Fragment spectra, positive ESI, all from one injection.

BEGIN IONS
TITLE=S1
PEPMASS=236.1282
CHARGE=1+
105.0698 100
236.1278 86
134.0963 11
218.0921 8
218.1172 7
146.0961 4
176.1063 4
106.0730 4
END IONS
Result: Peaks explained: 218.1172 C13H16NO2+, 134.0963 C9H12N+, 105.0698 C8H9+. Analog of 1-Phenethyl-4-piperidone (O=C1CCN(CCc2ccccc2)CC1); mass difference +31.9898, +O2. 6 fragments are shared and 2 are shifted. Formula C13H17NO3, [M+H]+. Suggests two more oxygens. The link is tentative. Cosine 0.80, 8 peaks. Retention time: 0.9 min.

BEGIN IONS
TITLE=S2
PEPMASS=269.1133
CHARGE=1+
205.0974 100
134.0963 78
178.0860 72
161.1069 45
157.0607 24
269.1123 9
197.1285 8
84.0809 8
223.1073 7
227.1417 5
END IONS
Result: Likely formula C12H16N2O5 ([M+H]+, ion C12H17N2O5+). Class: Carboxylic acids and derivatives. Retention time: 1.9 min.
Structure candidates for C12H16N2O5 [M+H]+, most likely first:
  NC(CCCCn1c(C=O)ccc1C(=O)O)C(=O)O (in silico) (0.18)
  something else (0.82)

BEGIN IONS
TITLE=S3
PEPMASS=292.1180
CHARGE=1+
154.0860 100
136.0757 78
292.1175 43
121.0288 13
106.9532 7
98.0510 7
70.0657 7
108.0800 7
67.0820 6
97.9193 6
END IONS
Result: Composition C15H18NO5+; not identified further. Class: Benzene and substituted derivatives. Retention time: 2.2 min.

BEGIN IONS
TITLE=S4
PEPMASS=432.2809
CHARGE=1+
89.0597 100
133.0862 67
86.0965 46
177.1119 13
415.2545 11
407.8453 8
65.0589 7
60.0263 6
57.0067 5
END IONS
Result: Main product ions: 133.0862 C6H13O3+, 89.0597 C4H9O2+. Composition C18H42NO10+; not identified further. Class: Organooxygen compounds. Retention time: 2.6 min.

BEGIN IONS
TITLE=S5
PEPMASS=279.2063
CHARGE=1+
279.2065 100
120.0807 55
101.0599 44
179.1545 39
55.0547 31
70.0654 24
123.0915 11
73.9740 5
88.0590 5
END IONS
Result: Tentative composition C16H27N2O2+. Retention time: 3.3 min.

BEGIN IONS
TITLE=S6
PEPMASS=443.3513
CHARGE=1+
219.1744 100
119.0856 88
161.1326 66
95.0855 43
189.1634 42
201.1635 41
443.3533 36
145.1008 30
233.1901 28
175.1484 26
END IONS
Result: Composition C29H47O3+; not identified further. Retention time: 5.0 min.
Structure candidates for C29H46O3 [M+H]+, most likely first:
  CC1(C)CCC2C(=O)CC3(C)C(=CCC4C5(C)CCC(O)C(C)(CO)C5CCC43C)C2C1 (in silico) (0.05)
  2alpha,3beta,23-trihydroxy-12,17-dien-28-norursane, CC1CCC2=C(C3=CCC4C5(C)CC(O)C(O)C(C)(CO)C5CCC4(C)C3(C)CC2)C1C (0.05)
  something else (0.90)

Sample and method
Source: Rattus
Instrument: Q Exactive
Preparation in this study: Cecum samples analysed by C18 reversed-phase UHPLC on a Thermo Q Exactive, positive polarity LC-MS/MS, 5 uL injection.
Material: cecum
Method: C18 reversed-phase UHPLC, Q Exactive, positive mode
Title: SEED - Rat Cecum
Keywords: SEED, CMI, rat, cecum
